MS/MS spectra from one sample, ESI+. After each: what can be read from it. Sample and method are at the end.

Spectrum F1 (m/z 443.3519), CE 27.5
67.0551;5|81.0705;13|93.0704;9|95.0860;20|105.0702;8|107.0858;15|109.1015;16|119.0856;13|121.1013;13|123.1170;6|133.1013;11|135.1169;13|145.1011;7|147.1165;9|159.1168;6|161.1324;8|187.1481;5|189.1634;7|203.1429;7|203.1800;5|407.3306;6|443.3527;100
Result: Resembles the [M+H-H2O]+ spectrum of Panaxatriol (CC1(C)CCCC(C)(C2CCC3(C)C2C(O)CC2C4(C)CCC(O)C(C)(C)C4C(O)CC23C)O1, m/z 459.3833); the precursor differs by -CH4. 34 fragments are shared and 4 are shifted. Ion formula C29H47O3+. The formula is firmer than the structure.
Fragment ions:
  67.0551 C5H7+
  81.0705 C6H9+
  93.0704 C7H9+
  95.0860 C7H11+
  105.0702 C8H9+
  107.0858 C8H11+
  109.1015 C8H13+
  119.0856 C9H11+
  121.1013 C9H13+
  123.1170 C9H15+
  133.1013 C10H13+
  135.1169 C10H15+
  145.1011 C11H13+
  147.1165 C11H15+
  159.1168 C12H15+
  161.1324 C12H17+
  187.1481 C14H19+
  189.1634 C14H21+
  203.1800 C15H23+
  407.3306 C29H43O+ (2 H2O lost)
  443.3527 precursor

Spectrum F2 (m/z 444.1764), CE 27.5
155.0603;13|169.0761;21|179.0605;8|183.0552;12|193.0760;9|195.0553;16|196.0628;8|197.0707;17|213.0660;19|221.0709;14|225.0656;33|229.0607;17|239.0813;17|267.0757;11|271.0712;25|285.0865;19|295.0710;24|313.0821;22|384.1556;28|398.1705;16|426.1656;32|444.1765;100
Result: Ion C22H26N3O7+, likely [M+H]+ of C22H25N3O7; structure open.
Fragment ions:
  155.0603 C10H7N2+
  169.0761 C11H9N2+
  179.0605 C12H7N2+
  183.0552 C11H7N2O+
  193.0760 C13H9N2+
  195.0553 C12H7N2O+
  196.0628 C12H8N2O+•
  197.0707 C12H9N2O+
  213.0660 C12H9N2O2+
  221.0709 C14H9N2O+
  225.0656 C13H9N2O2+
  229.0607 C12H9N2O3+
  239.0813 C14H11N2O2+
  271.0712 C14H11N2O4+
  285.0865 C15H13N2O4+
  295.0710 C16H11N2O4+
  313.0821 C16H13N2O5+
  384.1556 C20H22N3O5+ (C2H4O2 lost)
  398.1705 C21H24N3O5+ (CH2O2 lost)
  426.1656 C22H24N3O6+ (H2O lost)
  444.1765 precursor

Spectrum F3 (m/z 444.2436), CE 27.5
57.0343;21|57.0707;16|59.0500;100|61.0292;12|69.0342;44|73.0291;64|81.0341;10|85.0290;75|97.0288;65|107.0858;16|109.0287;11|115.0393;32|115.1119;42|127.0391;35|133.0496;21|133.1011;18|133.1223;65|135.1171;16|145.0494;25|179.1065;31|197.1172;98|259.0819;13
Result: Ion C18H38NO11+, likely [M+NH4]+ of C18H34O11; structure open.
Fragment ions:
  57.0343 C3H5O+
  57.0707 C4H9+
  59.0500 C3H7O+
  61.0292 C2H5O2+
  69.0342 C4H5O+
  73.0291 C3H5O2+
  81.0341 C5H5O+
  85.0290 C4H5O2+
  97.0288 C5H5O2+
  107.0858 C8H11+
  109.0287 C6H5O2+
  115.0393 C5H7O3+
  115.1119 C7H15O+
  127.0391 C6H7O3+
  133.0496 C5H9O4+
  133.1011 C10H13+
  133.1223 C7H17O2+
  135.1171 C10H15+
  145.0494 C6H9O4+
  179.1065 C11H15O2+
  197.1172 C11H17O3+

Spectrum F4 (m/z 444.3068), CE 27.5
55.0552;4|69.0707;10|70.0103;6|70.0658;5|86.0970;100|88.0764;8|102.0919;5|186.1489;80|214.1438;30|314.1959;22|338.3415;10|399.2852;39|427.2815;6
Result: Ion C22H42N3O6+, likely [M+NH4]+ of C22H38N2O6; structure open. Likely class: Peptidomimetics.
Fragment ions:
  69.0707 C5H9+
  70.0658 C4H8N+
  86.0970 C5H12N+
  88.0764 C4H10NO+
  102.0919 C5H12NO+
  186.1489 C10H20NO2+
  214.1438 C11H20NO3+
  314.1959 C16H28NO5+
  399.2852 C21H39N2O5+ (CH3NO lost)
  427.2815 C22H39N2O6+ (NH3 lost)
Candidates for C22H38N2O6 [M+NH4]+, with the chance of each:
  34% Angolide, CCC(C)C1N=C(O)C(C(C)C)OC(=O)C(C(C)CC)N=C(O)C(C(C)C)OC1=O
  12% CC(C)C1OC(=O)C(C(C)C)N(C)C(=O)C(C(C)C)OC(=O)C(C(C)C)N(C)C1=O
  54% none of these

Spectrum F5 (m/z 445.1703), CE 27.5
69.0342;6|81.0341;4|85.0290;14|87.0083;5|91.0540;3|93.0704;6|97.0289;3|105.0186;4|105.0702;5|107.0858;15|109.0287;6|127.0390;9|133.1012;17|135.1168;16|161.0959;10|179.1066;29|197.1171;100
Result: Ion C20H29O11+, likely [M+H]+ of C20H28O11; structure open.
Fragment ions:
  69.0342 C4H5O+
  85.0290 C4H5O2+
  87.0083 C3H3O3+
  93.0704 C7H9+
  105.0186 C3H5O4+
  105.0702 C8H9+
  107.0858 C8H11+
  109.0287 C6H5O2+
  127.0390 C6H7O3+
  133.1012 C10H13+
  135.1168 C10H15+
  161.0959 C11H13O+
  179.1066 C11H15O2+
  197.1171 C11H17O3+
Candidates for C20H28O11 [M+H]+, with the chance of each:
  11% CC1(C)CC(OC2OC(COC(=O)CC(=O)O)C(O)C(O)C2O)CC2(C)OC(=O)C=C12 (in silico)
  89% none of these

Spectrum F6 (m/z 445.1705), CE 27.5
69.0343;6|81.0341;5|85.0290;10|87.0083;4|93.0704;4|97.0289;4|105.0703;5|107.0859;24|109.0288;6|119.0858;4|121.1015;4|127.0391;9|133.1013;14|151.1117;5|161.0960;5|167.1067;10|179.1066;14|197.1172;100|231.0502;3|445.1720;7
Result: Ion C20H29O11+, likely [M+H]+ of C20H28O11; structure open.
Fragment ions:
  69.0343 C4H5O+
  81.0341 C5H5O+
  85.0290 C4H5O2+
  93.0704 C7H9+
  97.0289 C5H5O2+
  105.0703 C8H9+
  107.0859 C8H11+
  109.0288 C6H5O2+
  119.0858 C9H11+
  121.1015 C9H13+
  127.0391 C6H7O3+
  133.1013 C10H13+
  151.1117 C10H15O+
  161.0960 C11H13O+
  167.1067 C10H15O2+
  179.1066 C11H15O2+
  197.1172 C11H17O3+
  445.1720 precursor
Candidates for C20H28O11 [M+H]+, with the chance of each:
  11% CC1(C)CC(OC2OC(COC(=O)CC(=O)O)C(O)C(O)C2O)CC2(C)OC(=O)C=C12 (in silico)
  89% none of these

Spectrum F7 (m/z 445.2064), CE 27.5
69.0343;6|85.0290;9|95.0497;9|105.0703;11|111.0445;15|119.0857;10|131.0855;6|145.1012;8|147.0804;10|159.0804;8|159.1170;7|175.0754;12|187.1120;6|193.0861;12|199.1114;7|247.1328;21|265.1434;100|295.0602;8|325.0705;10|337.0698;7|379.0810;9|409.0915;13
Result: C21H32O10, [M+H]+: CC(C=CC1(O)C2(C)COC1(C)CC(OC1OC(CO)C(O)C(O)C1O)C2)=CC(=O)O or an isomer (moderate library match). Class: Lipids and lipid-like molecules / Prenol lipids.
Fragment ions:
  69.0343 C4H5O+
  85.0290 C4H5O2+
  95.0497 C6H7O+
  105.0703 C8H9+
  111.0445 C6H7O2+
  119.0857 C9H11+
  131.0855 C10H11+
  145.1012 C11H13+
  147.0804 C10H11O+
  159.0804 C11H11O+
  159.1170 C12H15+
  175.0754 C11H11O2+
  187.1120 C13H15O+
  193.0861 C11H13O3+
  199.1114 C14H15O+
  247.1328 C15H19O3+
  265.1434 C15H21O4+

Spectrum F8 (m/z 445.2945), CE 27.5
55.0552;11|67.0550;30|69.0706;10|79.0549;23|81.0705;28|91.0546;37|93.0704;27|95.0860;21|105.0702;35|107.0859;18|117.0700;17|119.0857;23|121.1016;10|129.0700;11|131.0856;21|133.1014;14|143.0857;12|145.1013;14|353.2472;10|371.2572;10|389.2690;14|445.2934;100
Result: The ion is C27H41O5+.
Fragment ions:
  55.0552 C4H7+
  67.0550 C5H7+
  69.0706 C5H9+
  79.0549 C6H7+
  81.0705 C6H9+
  91.0546 C7H7+
  93.0704 C7H9+
  95.0860 C7H11+
  105.0702 C8H9+
  107.0859 C8H11+
  117.0700 C9H9+
  119.0857 C9H11+
  121.1016 C9H13+
  129.0700 C10H9+
  131.0856 C10H11+
  133.1014 C10H13+
  143.0857 C11H11+
  145.1013 C11H13+
  353.2472 C24H33O2+ (C3H8O3 lost)
  371.2572 C24H35O3+ (C3H6O2 lost)
  389.2690 C24H37O4+ (C3H4O lost)
  445.2934 precursor

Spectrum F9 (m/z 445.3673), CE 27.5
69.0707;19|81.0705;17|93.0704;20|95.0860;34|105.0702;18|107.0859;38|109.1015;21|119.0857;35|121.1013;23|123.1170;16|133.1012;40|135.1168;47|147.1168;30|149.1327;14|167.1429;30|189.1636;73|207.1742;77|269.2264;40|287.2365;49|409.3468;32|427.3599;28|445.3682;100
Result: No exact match. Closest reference: Protopanaxatriol, CC(C)=CCCC(C)(O)C1CCC2(C)C1C(O)CC1C3(C)CCC(O)C(C)(C)C3C(O)CC12C ([M+H-H2O]+ 459.3833), shifted by -14.0157 (-CH2). 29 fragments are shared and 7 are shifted. Ion formula C29H49O3+. The formula is firmer than the structure.
Fragment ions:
  69.0707 C5H9+
  81.0705 C6H9+
  93.0704 C7H9+
  95.0860 C7H11+
  105.0702 C8H9+
  107.0859 C8H11+
  109.1015 C8H13+
  119.0857 C9H11+
  121.1013 C9H13+
  123.1170 C9H15+
  133.1012 C10H13+
  135.1168 C10H15+
  147.1168 C11H15+
  149.1327 C11H17+
  189.1636 C14H21+
  207.1742 C14H23O+
  409.3468 C29H45O+ (2 H2O lost)
  445.3682 precursor

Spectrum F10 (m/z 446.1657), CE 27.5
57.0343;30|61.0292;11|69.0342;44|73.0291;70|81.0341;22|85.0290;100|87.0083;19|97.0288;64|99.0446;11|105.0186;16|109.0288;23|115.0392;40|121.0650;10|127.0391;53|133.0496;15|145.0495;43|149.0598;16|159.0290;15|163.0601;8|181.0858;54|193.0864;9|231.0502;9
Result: Ion C19H28NO11+, likely [M+NH4]+ of C19H24O11; structure open. Likely class: Organooxygen compounds.
Fragment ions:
  57.0343 C3H5O+
  61.0292 C2H5O2+
  69.0342 C4H5O+
  73.0291 C3H5O2+
  81.0341 C5H5O+
  85.0290 C4H5O2+
  87.0083 C3H3O3+
  97.0288 C5H5O2+
  99.0446 C5H7O2+
  105.0186 C3H5O4+
  109.0288 C6H5O2+
  115.0392 C5H7O3+
  121.0650 C8H9O+
  127.0391 C6H7O3+
  133.0496 C5H9O4+
  145.0495 C6H9O4+
  149.0598 C9H9O2+
  159.0290 C6H7O5+
  163.0601 C6H11O5+
  181.0858 C10H13O3+
  193.0864 C11H13O3+
  231.0502 C9H11O7+
Candidates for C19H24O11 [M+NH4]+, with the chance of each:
  11% C=CCc1cc(OC)c(O)c(OC2OC(COC(=O)CC(=O)O)C(O)C(O)C2O)c1 (in silico)
  89% none of these

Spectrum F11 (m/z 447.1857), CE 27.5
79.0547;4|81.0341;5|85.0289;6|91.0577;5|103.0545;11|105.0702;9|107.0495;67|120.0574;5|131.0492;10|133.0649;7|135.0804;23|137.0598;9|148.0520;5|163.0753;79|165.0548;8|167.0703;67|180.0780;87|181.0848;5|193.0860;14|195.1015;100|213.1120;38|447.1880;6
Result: Ion C20H31O11+, likely [M+H]+ of C20H30O11; structure open.
Fragment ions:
  79.0547 C6H7+
  81.0341 C5H5O+
  85.0289 C4H5O2+
  103.0545 C8H7+
  105.0702 C8H9+
  107.0495 C7H7O+
  131.0492 C9H7O+
  133.0649 C9H9O+
  135.0804 C9H11O+
  137.0598 C8H9O2+
  163.0753 C10H11O2+
  165.0548 C9H9O3+
  167.0703 C9H11O3+
  180.0780 C10H12O3+•
  193.0860 C11H13O3+
  195.1015 C11H15O3+
  213.1120 C11H17O4+
  447.1880 precursor

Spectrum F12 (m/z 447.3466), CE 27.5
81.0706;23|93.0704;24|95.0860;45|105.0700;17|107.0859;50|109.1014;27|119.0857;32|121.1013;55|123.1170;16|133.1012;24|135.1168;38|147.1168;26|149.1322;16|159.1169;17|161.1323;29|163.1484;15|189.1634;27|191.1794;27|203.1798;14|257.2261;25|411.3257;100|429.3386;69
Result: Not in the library, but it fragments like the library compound (CC(=O)OC(C)(C)C1CCC(C)(C2CCC3(C)C2CCC2C4(C)CCC(O)C(C)(C)C4CCC23C)O1) offset by -56.0626 = -C4H8. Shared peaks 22, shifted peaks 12. Formula C28H46O4, [M+H]+. The link is tentative.
Fragment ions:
  81.0706 C6H9+
  93.0704 C7H9+
  95.0860 C7H11+
  105.0700 C8H9+
  107.0859 C8H11+
  109.1014 C8H13+
  119.0857 C9H11+
  121.1013 C9H13+
  123.1170 C9H15+
  133.1012 C10H13+
  135.1168 C10H15+
  147.1168 C11H15+
  149.1322 C11H17+
  159.1169 C12H15+
  161.1323 C12H17+
  163.1484 C12H19+
  189.1634 C14H21+
  191.1794 C14H23+
  203.1798 C15H23+
  411.3257 C28H43O2+ (2 H2O lost)
  429.3386 C28H45O3+ (H2O lost)

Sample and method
Source given for the study: Lespedeza thunbergii subsp. Formosa
MS platform: Q Exactive
Study: Reference metabolome of Lespedeza thunbergii subsp. Formosa, several tissues, redundant spectra removed
